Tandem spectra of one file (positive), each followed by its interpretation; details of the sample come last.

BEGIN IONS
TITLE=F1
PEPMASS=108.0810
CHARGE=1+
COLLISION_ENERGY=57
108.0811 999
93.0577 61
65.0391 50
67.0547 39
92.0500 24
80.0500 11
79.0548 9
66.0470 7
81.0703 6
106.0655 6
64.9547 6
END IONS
Fragments: 92.0500 C6H6N+, 80.0500 C5H6N+, 67.0547 C5H7+, 65.0391 C5H5+. Composition C7H10N+; not identified further. It comes off at 1.4 min.

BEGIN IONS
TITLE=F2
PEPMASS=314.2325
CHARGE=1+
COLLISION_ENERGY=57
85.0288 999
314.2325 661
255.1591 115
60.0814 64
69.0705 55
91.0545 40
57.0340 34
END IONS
Fragment formulas: 255.1591 C14H23O4+, 85.0288 C4H5O2+, 69.0705 C5H9+, 60.0814 C3H10N+. Fragments are those of a acylcarnitine. Mass fits CAR 10:1, C17H31NO4, as [M+H]+. It comes off at 1.4 min.

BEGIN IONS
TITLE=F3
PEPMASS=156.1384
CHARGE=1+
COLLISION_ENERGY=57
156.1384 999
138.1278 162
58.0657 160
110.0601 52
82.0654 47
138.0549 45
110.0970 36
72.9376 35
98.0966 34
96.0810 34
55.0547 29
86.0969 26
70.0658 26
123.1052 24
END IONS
Fragment formulas: 138.1278 C9H16N+, 82.0654 C5H8N+, 58.0657 C3H8N+. Composition C9H18NO+; not identified further. It comes off at 1.4 min.
Ranked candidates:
tashiromine, OCC1CCCN2CCCC12 as [M+H]+: 8%
1,2-dimethyl-1-azoniabicyclo[2.2.2]octan-3-ol, CC1C(O)C2CC[N+]1(C)CC2 as [M]+: 5%
2,8-dimethyl-8-azabicyclo[3.2.1]octan-3-ol, CC1C(O)CC2CCC1N2C as [M+H]+: 4%
something else: 83%

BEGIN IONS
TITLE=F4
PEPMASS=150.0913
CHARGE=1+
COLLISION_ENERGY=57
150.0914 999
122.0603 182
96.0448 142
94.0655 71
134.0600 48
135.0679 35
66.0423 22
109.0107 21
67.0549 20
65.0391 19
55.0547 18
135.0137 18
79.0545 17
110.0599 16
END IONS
Peaks explained: 134.0600 C8H8NO+, 122.0603 C7H8NO+, 96.0448 C5H6NO+, 94.0655 C6H8N+. Composition C9H12NO+; not identified further. It comes off at 1.4 min.

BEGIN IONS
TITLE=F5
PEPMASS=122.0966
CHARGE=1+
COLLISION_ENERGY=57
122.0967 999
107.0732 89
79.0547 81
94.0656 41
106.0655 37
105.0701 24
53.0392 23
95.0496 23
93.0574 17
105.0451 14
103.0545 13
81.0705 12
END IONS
Peaks explained: 94.0656 C6H8N+, 79.0547 C6H7+. Ion C8H12N+, likely [M+H]+ of C8H11N; structure open. Likely class: Pyridines and derivatives. It comes off at 1.4 min.
Ranked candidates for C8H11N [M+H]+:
2,4,6-Trimethylpyridine, Cc1cc(C)nc(C)c1: 51%
2,3,6-trimethylpyridine, Cc1ccc(C)c(C)n1: 6%
something else: 43%

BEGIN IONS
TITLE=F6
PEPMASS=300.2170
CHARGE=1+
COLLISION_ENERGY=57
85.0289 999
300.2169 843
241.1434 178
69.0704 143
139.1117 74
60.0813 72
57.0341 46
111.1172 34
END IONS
Peaks explained: 241.1434 C13H21O4+, 139.1117 C9H15O+, 85.0289 C4H5O2+, 69.0704 C5H9+. acylcarnitine; CAR 9:1; C16H29NO4; [M+H]+. It comes off at 1.4 min.

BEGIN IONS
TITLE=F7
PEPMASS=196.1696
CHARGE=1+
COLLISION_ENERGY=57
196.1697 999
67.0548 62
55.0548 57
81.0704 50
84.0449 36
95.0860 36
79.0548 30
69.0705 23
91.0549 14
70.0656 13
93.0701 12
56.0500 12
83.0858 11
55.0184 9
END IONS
Fragments: 67.0548 C5H7+, 55.0548 C4H7+. Ion C12H22NO+, likely [M+H]+ of C12H21NO; structure open. It comes off at 1.4 min.
Ranked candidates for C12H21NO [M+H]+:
5-[(E)-oct-1-enyl]pyrrolidin-2-one, CCCCCCC=CC1CCC(=O)N1: 16%
something else: 84%

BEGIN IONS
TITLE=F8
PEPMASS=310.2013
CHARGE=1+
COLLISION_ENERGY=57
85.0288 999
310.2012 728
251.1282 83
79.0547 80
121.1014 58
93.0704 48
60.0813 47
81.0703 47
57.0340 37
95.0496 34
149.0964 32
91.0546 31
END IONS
Main product ions: 251.1282 C14H19O4+, 85.0288 C4H5O2+, 79.0547 C6H7+. Fragments are those of a acylcarnitine. Mass fits CAR 10:3, C17H27NO4, as [M+H]+. It comes off at 1.4 min.

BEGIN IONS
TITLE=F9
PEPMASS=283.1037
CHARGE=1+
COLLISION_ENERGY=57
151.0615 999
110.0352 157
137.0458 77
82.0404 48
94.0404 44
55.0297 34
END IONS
Assigned ions: 151.0615 C6H7N4O+, 110.0352 C4H4N3O+, 82.0404 C3H4N3+. Level 2: 1-Methylinosine | C11H14N4O5 | [M+H]+ | Cn1cnc2c(ncn2C2OC(CO)C(O)C2O)c1=O. It comes off at 1.4 min.

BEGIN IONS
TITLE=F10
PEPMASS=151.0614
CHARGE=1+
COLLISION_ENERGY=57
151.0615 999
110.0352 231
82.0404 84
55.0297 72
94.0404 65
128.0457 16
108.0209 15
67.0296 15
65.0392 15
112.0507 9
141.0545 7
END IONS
Peaks explained: 110.0352 C4H4N3O+, 94.0404 C4H4N3+, 82.0404 C3H4N3+, 55.0297 C2H3N2+. Composition C6H7N4O+; not identified further. Likely class: Imidazopyrimidines. It comes off at 1.4 min.

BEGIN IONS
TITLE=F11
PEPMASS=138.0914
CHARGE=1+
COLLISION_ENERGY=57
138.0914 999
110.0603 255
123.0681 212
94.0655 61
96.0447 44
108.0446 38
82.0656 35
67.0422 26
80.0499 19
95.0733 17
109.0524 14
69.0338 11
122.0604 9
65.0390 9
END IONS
Fragment formulas: 110.0603 C6H8NO+, 108.0446 C6H6NO+, 96.0447 C5H6NO+, 94.0655 C6H8N+. Ion C8H12NO+, likely [M+H]+ of C8H11NO; structure open. It comes off at 1.5 min.
Ranked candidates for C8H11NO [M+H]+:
2-Ethyl-3-hydroxy-6-methylpyridine, CCc1nc(C)ccc1O: 9%
2-propan-2-ylpyridin-3-ol, CC(C)c1ncccc1O: 3%
something else: 88%

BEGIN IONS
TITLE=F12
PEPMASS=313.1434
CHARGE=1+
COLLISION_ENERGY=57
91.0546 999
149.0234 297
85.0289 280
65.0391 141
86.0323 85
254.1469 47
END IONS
Main product ions: 149.0234 C8H5O3+, 91.0546 C7H7+. Composition C19H21O4+; not identified further. Likely class: Benzene and substituted derivatives. It comes off at 1.5 min.

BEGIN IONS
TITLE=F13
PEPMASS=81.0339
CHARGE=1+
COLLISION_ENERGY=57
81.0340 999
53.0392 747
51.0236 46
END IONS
Fragment formulas: 53.0392 C4H5+, 51.0236 C4H3+. Composition C5H5O+; not identified further. It comes off at 1.5 min.

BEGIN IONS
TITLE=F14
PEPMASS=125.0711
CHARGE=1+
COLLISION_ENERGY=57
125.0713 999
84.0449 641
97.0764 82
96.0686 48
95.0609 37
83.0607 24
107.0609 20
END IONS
Fragment formulas: 97.0764 C5H9N2+, 95.0609 C5H7N2+, 84.0449 C4H6NO+. Composition C6H9N2O+; not identified further. It comes off at 1.5 min.

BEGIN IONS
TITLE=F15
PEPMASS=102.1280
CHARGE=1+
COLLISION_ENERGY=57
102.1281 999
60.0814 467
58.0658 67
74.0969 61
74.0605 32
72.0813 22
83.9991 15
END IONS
Fragments: 74.0969 C4H12N+, 72.0813 C4H10N+, 60.0814 C3H10N+, 58.0658 C3H8N+. Composition C6H16N+; not identified further. It comes off at 1.5 min.

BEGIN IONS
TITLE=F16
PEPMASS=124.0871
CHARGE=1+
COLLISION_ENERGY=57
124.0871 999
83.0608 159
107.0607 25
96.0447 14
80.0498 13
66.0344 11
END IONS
Assigned ions: 107.0607 C6H7N2+, 83.0608 C4H7N2+, 80.0498 C5H6N+, 66.0344 C4H4N+. Composition C6H10N3+; not identified further. It comes off at 1.5 min.

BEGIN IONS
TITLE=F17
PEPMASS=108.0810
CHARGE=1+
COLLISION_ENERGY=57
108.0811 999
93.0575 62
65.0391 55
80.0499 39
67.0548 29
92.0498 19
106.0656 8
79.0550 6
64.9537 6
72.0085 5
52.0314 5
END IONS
Fragment formulas: 80.0499 C5H6N+, 67.0548 C5H7+, 65.0391 C5H5+. Composition C7H10N+; not identified further. It comes off at 1.5 min.

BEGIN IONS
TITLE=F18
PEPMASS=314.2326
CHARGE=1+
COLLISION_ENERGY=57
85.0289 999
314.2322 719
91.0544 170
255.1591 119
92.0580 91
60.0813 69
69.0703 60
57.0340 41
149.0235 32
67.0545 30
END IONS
Assigned ions: 91.0544 C7H7+, 85.0289 C4H5O2+. Level 3: CAR 10:1 | C17H31NO4 | [M+H]+. Double-bond position and branching are not determined. It comes off at 1.5 min.

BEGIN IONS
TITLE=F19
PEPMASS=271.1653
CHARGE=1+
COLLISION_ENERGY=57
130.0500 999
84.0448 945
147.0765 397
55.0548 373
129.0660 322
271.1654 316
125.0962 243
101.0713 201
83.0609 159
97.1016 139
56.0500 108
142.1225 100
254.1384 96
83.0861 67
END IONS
Assigned ions: 130.0500 C5H8NO3+, 84.0448 C4H6NO+. Ion C13H23N2O4+, likely [M+H]+ of C13H22N2O4; structure open. It comes off at 1.5 min.

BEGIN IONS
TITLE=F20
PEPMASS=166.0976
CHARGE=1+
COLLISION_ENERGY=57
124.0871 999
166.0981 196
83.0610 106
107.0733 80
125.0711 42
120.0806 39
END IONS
Assigned ions: 125.0711 C6H9N2O+, 124.0871 C6H10N3+, 83.0610 C4H7N2+. Ion C8H12N3O+, likely [M+H]+ of C8H11N3O; structure open. It comes off at 1.5 min.

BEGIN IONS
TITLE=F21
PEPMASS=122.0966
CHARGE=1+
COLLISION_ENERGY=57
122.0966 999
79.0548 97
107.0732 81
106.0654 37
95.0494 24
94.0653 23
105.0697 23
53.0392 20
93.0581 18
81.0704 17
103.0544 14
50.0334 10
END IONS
Ion C8H12N+, likely [M+H]+ of C8H11N; structure open. It comes off at 1.5 min.
Ranked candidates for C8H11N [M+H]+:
2,5-Xylidine, Cc1ccc(C)c(N)c1: 29%
2,3-Xylidine, Cc1cccc(N)c1C: 11%
2,6-Xylidine, Cc1cccc(C)c1N: 8%
3,5-Xylidine, Cc1cc(C)cc(N)c1: 6%
2,4-Dimethylaniline, Cc1ccc(N)c(C)c1: 5%
something else: 41%

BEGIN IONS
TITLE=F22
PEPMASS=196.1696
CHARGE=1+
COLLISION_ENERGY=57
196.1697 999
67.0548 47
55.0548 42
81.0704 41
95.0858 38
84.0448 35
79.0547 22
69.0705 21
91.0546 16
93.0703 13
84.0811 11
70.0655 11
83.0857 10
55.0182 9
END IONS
Assigned ions: 81.0704 C6H9+, 67.0548 C5H7+, 55.0548 C4H7+. Ion C12H22NO+, likely [M+H]+ of C12H21NO; structure open. It comes off at 1.5 min.
Ranked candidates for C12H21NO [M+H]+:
5-[(E)-oct-1-enyl]pyrrolidin-2-one, CCCCCCC=CC1CCC(=O)N1: 16%
something else: 84%

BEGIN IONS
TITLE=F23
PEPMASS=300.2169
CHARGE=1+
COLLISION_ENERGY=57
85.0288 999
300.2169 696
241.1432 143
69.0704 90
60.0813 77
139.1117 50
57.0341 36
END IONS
Fragments: 241.1432 C13H21O4+, 85.0288 C4H5O2+, 69.0704 C5H9+. acylcarnitine; CAR 9:1; C16H29NO4; [M+H]+. It comes off at 1.5 min.

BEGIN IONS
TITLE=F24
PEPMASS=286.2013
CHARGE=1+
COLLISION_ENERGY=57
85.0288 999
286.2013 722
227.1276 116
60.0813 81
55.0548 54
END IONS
Fragments: 227.1276 C12H19O4+, 85.0288 C4H5O2+, 60.0813 C3H10N+. Composition C15H28NO4+; not identified further. Likely class: Fatty Acyls. It comes off at 1.5 min.

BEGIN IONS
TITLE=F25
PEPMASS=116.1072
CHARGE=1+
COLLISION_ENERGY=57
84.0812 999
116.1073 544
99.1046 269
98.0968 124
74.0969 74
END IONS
Main product ions: 98.0968 C6H12N+, 84.0812 C5H10N+. Composition C6H14NO+; not identified further. It comes off at 1.5 min.

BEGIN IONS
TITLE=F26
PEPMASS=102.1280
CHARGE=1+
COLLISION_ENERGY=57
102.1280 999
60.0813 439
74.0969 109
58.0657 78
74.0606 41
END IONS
Fragment formulas: 74.0969 C4H12N+, 60.0813 C3H10N+. Composition C6H16N+; not identified further. It comes off at 1.5 min.

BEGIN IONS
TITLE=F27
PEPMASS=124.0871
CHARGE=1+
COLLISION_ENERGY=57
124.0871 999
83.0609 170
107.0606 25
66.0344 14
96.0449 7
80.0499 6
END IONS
Main product ions: 107.0606 C6H7N2+, 83.0609 C4H7N2+, 66.0344 C4H4N+. Composition C6H10N3+; not identified further. It comes off at 1.6 min.

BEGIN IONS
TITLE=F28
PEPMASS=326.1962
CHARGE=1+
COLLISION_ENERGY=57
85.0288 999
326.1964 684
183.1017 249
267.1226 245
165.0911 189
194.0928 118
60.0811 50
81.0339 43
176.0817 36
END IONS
Fragments: 267.1226 C14H19O5+, 183.1017 C10H15O3+, 165.0911 C10H13O2+, 85.0288 C4H5O2+. Level 3: CAR 10:3;O | C17H27NO5 | [M+H]+. The places of the oxygens and of any double bond are not determined. It comes off at 1.6 min.

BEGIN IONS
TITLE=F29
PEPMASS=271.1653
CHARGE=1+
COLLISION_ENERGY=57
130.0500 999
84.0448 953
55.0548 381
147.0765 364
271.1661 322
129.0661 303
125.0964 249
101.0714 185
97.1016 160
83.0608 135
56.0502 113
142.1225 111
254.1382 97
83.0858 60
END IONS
Fragments: 147.0765 C5H11N2O3+, 130.0500 C5H8NO3+, 129.0661 C5H9N2O2+, 125.0964 C8H13O+, 84.0448 C4H6NO+, 55.0548 C4H7+. FA 8:1 amide of glutamine, C13H22N2O4, [M+H]+ (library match). Double-bond position and branching are not determined. It comes off at 1.6 min.

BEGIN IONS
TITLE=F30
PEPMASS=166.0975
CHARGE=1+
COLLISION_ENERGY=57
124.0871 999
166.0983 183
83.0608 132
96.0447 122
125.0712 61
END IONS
Fragment formulas: 124.0871 C6H10N3+, 83.0608 C4H7N2+. Ion C8H12N3O+, likely [M+H]+ of C8H11N3O; structure open. It comes off at 1.6 min.

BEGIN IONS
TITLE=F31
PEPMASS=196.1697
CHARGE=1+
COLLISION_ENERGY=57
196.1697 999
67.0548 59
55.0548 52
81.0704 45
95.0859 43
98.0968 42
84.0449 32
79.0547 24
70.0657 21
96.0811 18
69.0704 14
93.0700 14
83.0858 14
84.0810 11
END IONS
Main product ions: 67.0548 C5H7+, 55.0548 C4H7+. Ion C12H22NO+, likely [M+H]+ of C12H21NO; structure open. It comes off at 1.6 min.
Ranked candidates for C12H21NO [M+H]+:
5-[(E)-oct-1-enyl]pyrrolidin-2-one, CCCCCCC=CC1CCC(=O)N1: 16%
something else: 84%

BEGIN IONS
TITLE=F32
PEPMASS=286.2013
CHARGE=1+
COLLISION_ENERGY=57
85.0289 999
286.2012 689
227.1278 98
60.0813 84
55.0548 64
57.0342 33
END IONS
Fragment formulas: 227.1278 C12H19O4+, 85.0289 C4H5O2+, 60.0813 C3H10N+. Composition C15H28NO4+; not identified further. It comes off at 1.6 min.

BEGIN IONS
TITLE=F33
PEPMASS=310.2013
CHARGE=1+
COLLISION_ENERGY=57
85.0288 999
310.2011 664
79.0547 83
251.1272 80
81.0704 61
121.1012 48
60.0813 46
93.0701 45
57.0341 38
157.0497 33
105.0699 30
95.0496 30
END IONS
Assigned ions: 85.0288 C4H5O2+, 79.0547 C6H7+. CAR 10:3, C17H27NO4, [M+H]+; acylcarnitine by its class-specific fragments. Double-bond position and branching are not determined. It comes off at 1.6 min.

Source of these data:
Instrument: Thermo Q Exactive HF hybrid Orbitrap
Medium: Brain Heart Infusion
Run type: medium control
Material: bacterial growth medium
Sample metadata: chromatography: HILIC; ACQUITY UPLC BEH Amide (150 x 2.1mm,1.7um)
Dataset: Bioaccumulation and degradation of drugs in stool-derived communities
